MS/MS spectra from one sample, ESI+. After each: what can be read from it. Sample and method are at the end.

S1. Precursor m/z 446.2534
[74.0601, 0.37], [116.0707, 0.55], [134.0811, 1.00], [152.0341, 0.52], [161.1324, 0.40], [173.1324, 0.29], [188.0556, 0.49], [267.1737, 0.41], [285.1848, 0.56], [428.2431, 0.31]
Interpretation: Ion C25H36NO6+, likely [M+H]+ of C25H35NO6; structure open. Estimated probability 0.82. It comes off at 333 s.
Fragment ions: 74.0601 C3H8NO+ | 116.0707 C5H10NO2+ | 134.0811 C5H12NO3+ | 152.0341 C7H6NO3+ | 188.0556 C7H10NO5+ | 267.1737 C19H23O+ (C6H13NO5 lost) | 285.1848 C19H25O2+ (C6H11NO4 lost) | 428.2431 C25H34NO5+ (H2O lost)

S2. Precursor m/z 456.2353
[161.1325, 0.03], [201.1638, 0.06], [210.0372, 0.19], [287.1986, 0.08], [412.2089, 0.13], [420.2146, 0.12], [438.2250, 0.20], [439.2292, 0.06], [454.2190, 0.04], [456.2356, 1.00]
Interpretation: Ion C24H35NNaO6+, likely [M+Na]+ of C24H35NO6; structure open. Estimated probability 0.97. It comes off at 304 s.
Fragment ions: 201.1638 C15H21+ | 210.0372 C7H9NNaO5+ | 287.1986 C17H28NaO2+ (C7H7NO4 lost) | 412.2089 C22H31NNaO5+ (C2H4O lost) | 438.2250 C24H33NNaO5+ (H2O lost) | 456.2356 precursor

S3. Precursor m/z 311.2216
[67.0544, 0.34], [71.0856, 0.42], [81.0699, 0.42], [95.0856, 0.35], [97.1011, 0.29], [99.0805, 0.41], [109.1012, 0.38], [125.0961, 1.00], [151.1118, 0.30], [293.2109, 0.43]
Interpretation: Composition C18H31O4+; not identified further. Estimated probability 1.00. It comes off at 355 s.
Fragment ions: 67.0544 C5H7+ | 71.0856 C5H11+ | 81.0699 C6H9+ | 95.0856 C7H11+ | 97.1011 C7H13+ | 99.0805 C6H11O+ | 109.1012 C8H13+ | 125.0961 C8H13O+ (C10H18O3 lost) | 151.1118 C10H15O+ (C8H16O3 lost) | 293.2109 C18H29O3+ (H2O lost)

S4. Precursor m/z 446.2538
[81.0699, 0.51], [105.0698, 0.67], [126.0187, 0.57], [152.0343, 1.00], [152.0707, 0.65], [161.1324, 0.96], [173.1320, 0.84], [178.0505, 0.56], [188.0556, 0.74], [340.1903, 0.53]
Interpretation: Tentative composition C25H36NO6+. Estimated probability 0.84. It comes off at 356 s.
Fragment ions: 81.0699 C6H9+ | 105.0698 C8H9+ | 126.0187 C5H4NO3+ | 152.0343 C7H6NO3+ | 152.0707 C8H10NO2+ | 178.0505 C9H8NO3+ | 188.0556 C7H10NO5+ | 340.1903 C21H26NO3+ (C4H10O3 lost)

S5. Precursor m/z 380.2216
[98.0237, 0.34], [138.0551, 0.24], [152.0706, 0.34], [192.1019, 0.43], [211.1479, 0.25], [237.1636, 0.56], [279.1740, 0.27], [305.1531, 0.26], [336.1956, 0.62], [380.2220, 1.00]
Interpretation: Composition C24H30NO3+; not identified further. Estimated probability 0.97. It comes off at 307 s.
Fragment ions: 98.0237 C4H4NO2+ | 138.0551 C7H8NO2+ | 152.0706 C8H10NO2+ | 192.1019 C11H14NO2+ (C13H16O lost) | 211.1479 C16H19+ (C8H11NO3 lost) | 237.1636 C18H21+ (C6H9NO3 lost) | 279.1740 C20H23O+ (C4H7NO2 lost) | 305.1531 C21H21O2+ (C3H9NO lost) | 336.1956 C22H26NO2+ (C2H4O lost) | 380.2220 precursor

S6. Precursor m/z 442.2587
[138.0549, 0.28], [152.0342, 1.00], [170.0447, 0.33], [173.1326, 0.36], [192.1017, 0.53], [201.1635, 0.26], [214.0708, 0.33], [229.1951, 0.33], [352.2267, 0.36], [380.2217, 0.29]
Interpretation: Composition C26H36NO5+; not identified further. Estimated probability 0.98. It comes off at 346 s.
Fragment ions: 138.0549 C7H8NO2+ | 152.0342 C7H6NO3+ | 170.0447 C7H8NO4+ | 192.1017 C11H14NO2+ | 201.1635 C15H21+ | 214.0708 C9H12NO5+ | 229.1951 C17H25+ | 352.2267 C23H30NO2+ (C3H6O3 lost) | 380.2217 C24H30NO3+ (C2H6O2 lost)

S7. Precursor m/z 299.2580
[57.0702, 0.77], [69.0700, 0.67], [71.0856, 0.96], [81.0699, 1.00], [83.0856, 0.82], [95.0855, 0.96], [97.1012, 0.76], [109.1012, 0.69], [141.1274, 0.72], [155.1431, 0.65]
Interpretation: Composition C18H35O3+; not identified further. Likely class: Fatty Acyls. Estimated probability 1.00. It comes off at 346 s.
Fragment ions: 57.0702 C4H9+ | 69.0700 C5H9+ | 71.0856 C5H11+ | 81.0699 C6H9+ | 83.0856 C6H11+ | 95.0855 C7H11+ | 97.1012 C7H13+ | 109.1012 C8H13+ (C10H22O3 lost) | 141.1274 C9H17O+ (C9H18O2 lost) | 155.1431 C10H19O+ (C8H16O2 lost)

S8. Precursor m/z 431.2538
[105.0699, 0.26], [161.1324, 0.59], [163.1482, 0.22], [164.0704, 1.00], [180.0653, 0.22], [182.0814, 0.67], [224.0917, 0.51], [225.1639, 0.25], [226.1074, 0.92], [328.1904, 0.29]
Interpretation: Composition C24H35N2O5+; not identified further. Estimated probability 0.97. It comes off at 331 s.
Fragment ions: 105.0699 C8H9+ | 163.1482 C12H19+ | 164.0704 C9H10NO2+ | 180.0653 C9H10NO3+ | 182.0814 C9H12NO3+ | 224.0917 C11H14NO4+ | 225.1639 C17H21+ | 226.1074 C11H16NO4+ | 328.1904 C20H26NO3+ (C4H9NO2 lost)

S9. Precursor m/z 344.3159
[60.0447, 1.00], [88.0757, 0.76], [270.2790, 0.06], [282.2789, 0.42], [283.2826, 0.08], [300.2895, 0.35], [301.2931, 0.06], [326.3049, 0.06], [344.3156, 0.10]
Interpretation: Ion C20H42NO3+, likely [M+H]+ of C20H41NO3; structure open. Estimated probability 0.70. It comes off at 351 s.
Ranked candidates for C20H41NO3 [M+H]+: 0.39 4-(hydroxymethyl)-2-methyl-6-tetradecyl-1,3-oxazinan-5-ol, CCCCCCCCCCCCCCC1OC(C)NC(CO)C1O | 0.61 something else
Fragment ions: 60.0447 C2H6NO+ | 88.0757 C4H10NO+ | 270.2790 C17H36NO+ (C3H6O2 lost) | 282.2789 C18H36NO+ (C2H6O2 lost) | 300.2895 C18H38NO2+ (C2H4O lost) | 326.3049 C20H40NO2+ (H2O lost) | 344.3156 precursor

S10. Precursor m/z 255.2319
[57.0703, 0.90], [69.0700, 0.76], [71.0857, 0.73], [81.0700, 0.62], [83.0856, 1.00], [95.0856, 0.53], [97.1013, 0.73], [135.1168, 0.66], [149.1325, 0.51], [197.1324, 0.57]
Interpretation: Composition C16H31O2+; not identified further. Likely class: Fatty Acyls. Estimated probability 1.00. It comes off at 351 s.
Fragment ions: 57.0703 C4H9+ (C12H22O2 lost) | 69.0700 C5H9+ (C11H22O2 lost) | 71.0857 C5H11+ (C11H20O2 lost) | 81.0700 C6H9+ (C10H22O2 lost) | 83.0856 C6H11+ (C10H20O2 lost) | 95.0856 C7H11+ (C9H20O2 lost) | 97.1013 C7H13+ (C9H18O2 lost) | 135.1168 C10H15+ (C6H16O2 lost)

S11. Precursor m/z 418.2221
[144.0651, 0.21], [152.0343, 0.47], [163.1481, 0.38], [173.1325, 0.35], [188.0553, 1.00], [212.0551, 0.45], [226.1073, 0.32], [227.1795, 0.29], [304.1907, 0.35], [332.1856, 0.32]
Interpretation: Composition C23H32NO6+; not identified further. Estimated probability 0.97. It comes off at 334 s.
Fragment ions: 144.0651 C6H10NO3+ | 152.0343 C7H6NO3+ | 163.1481 C12H19+ | 188.0553 C7H10NO5+ | 212.0551 C9H10NO5+ | 226.1073 C11H16NO4+ (C12H16O2 lost) | 227.1795 C17H23+ (C6H9NO6 lost) | 304.1907 C18H26NO3+ (C5H6O3 lost) | 332.1856 C19H26NO4+ (C4H6O2 lost)

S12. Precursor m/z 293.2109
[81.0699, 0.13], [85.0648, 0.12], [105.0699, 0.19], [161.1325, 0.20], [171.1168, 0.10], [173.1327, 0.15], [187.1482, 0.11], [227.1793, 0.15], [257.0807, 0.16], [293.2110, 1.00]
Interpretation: Composition C18H29O3+; not identified further. Estimated probability 1.00. It comes off at 336 s.
Fragment ions: 81.0699 C6H9+ | 85.0648 C5H9O+ | 105.0699 C8H9+ (C10H20O3 lost) | 187.1482 C14H19+ (C4H10O3 lost) | 227.1793 C17H23+ (CH6O3 lost) | 293.2110 precursor

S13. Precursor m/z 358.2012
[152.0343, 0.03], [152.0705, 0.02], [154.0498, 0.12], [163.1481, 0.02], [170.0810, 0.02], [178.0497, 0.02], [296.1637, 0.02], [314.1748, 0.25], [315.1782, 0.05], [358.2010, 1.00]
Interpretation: Composition C21H28NO4+; not identified further. Estimated probability 0.99. It comes off at 312 s.
Fragment ions: 152.0343 C7H6NO3+ | 152.0705 C8H10NO2+ | 154.0498 C7H8NO3+ | 163.1481 C12H19+ (C9H9NO4 lost) | 170.0810 C8H12NO3+ (C13H16O lost) | 178.0497 C9H8NO3+ (C12H20O lost) | 296.1637 C19H22NO2+ (C2H6O2 lost) | 314.1748 C19H24NO3+ (C2H4O lost) | 358.2010 precursor

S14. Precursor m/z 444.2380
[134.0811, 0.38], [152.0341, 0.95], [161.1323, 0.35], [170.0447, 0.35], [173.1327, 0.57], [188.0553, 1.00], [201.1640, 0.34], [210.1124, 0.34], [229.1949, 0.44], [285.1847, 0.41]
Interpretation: Ion C25H34NO6+, likely [M+H]+ of C25H33NO6; structure open. Estimated probability 0.97. It comes off at 334 s.
Fragment ions: 134.0811 C5H12NO3+ | 152.0341 C7H6NO3+ | 170.0447 C7H8NO4+ | 188.0553 C7H10NO5+ | 201.1640 C15H21+ | 210.1124 C11H16NO3+ | 229.1949 C17H25+ | 285.1847 C19H25O2+ (C6H9NO4 lost)

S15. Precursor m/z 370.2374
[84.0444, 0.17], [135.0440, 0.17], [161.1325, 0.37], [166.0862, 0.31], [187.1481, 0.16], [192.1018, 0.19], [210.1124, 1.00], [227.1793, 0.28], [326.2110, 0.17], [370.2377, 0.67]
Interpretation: Composition C23H32NO3+; not identified further. Estimated probability 0.93. It comes off at 316 s.
Fragment ions: 84.0444 C4H6NO+ | 135.0440 C8H7O2+ | 166.0862 C9H12NO2+ | 187.1481 C14H19+ (C9H13NO3 lost) | 192.1018 C11H14NO2+ (C12H18O lost) | 210.1124 C11H16NO3+ (C12H16 lost) | 227.1793 C17H23+ (C6H9NO3 lost) | 326.2110 C21H28NO2+ (C2H4O lost) | 370.2377 precursor

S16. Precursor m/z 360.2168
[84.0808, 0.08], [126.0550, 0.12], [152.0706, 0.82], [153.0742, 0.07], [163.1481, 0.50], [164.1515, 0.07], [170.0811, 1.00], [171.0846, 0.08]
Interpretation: Composition C21H30NO4+; not identified further. Estimated probability 1.00. It comes off at 346 s.
Fragment ions: 84.0808 C5H10N+ | 126.0550 C6H8NO2+ | 152.0706 C8H10NO2+ | 163.1481 C12H19+ (C9H11NO4 lost) | 170.0811 C8H12NO3+ (C13H18O lost)

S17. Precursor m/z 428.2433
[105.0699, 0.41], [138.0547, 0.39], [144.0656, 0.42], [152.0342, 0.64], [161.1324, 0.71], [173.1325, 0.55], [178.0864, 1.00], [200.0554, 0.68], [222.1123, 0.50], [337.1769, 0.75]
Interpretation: Ion C25H34NO5+, likely [M+H]+ of C25H33NO5; structure open. Estimated probability 0.92. It comes off at 341 s.
Fragment ions: 105.0699 C8H9+ | 138.0547 C7H8NO2+ | 144.0656 C6H10NO3+ | 152.0342 C7H6NO3+ | 178.0864 C10H12NO2+ | 200.0554 C8H10NO5+ | 222.1123 C12H16NO3+

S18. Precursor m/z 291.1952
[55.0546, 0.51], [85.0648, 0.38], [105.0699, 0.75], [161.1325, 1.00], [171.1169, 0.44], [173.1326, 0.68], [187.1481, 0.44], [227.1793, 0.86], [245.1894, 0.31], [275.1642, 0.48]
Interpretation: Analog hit: 12,15-dihydroxy-7-methyl-8-oxabicyclo[11.3.0]hexadeca-2,10-dien-9-one | CC1CCCC=CC2CC(O)CC2C(O)C=CC(=O)O1 | [M+H-H2O]+ | delta +28.0313 | +C2H4. Ion formula C18H27O3+. The formula is firmer than the structure. It comes off at 341 s.
Fragment ions: 55.0546 C4H7+ | 105.0699 C8H9+ (C10H18O3 lost) | 171.1169 C13H15+ (C5H12O3 lost) | 187.1481 C14H19+ (C4H8O3 lost) | 227.1793 C17H23+ (CH2O2 + H2O lost) | 245.1894 C17H25O+ (CH2O2 lost)

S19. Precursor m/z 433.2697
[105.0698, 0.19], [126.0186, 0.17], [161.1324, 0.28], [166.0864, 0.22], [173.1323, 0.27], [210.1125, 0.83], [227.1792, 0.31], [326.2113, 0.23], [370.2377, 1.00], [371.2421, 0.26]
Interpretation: Ion C24H37N2O5+, likely [M+NH4]+ of C24H33NO5; structure open. Estimated probability 0.99. It comes off at 326 s.
Fragment ions: 105.0698 C8H9+ | 126.0186 C5H4NO3+ | 166.0864 C9H12NO2+ | 210.1125 C11H16NO3+ | 227.1792 C17H23+ | 326.2113 C21H28NO2+ (C3H9NO3 lost) | 370.2377 C23H32NO3+ (CH5NO2 lost)

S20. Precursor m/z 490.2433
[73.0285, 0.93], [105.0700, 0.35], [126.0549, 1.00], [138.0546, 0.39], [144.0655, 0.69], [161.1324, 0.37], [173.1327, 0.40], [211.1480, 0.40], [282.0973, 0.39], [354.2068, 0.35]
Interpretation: Composition C26H36NO8+; not identified further. Estimated probability 0.94. It comes off at 321 s.
Fragment ions: 73.0285 C3H5O2+ | 105.0700 C8H9+ | 126.0549 C6H8NO2+ | 138.0546 C7H8NO2+ | 144.0655 C6H10NO3+ | 211.1480 C16H19+ | 282.0973 C13H16NO6+ | 354.2068 C22H28NO3+ (C4H8O5 lost)

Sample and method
Organisms in the study include: Alternaria sp. CIGOM4, Penicillium echinulatum CONTIG4, Biatriospora sp. CIGOM2, Penicillium sp. CIGOM10
Acquired on: Q Exactive Plus
Run details: extract: methanol-chloroform 1:1, defatted with hexane; material: fungal solid rice culture extract
Dataset: SELECTED DEEP SEA SEDIMENT FUNGI CIGOM 20211012
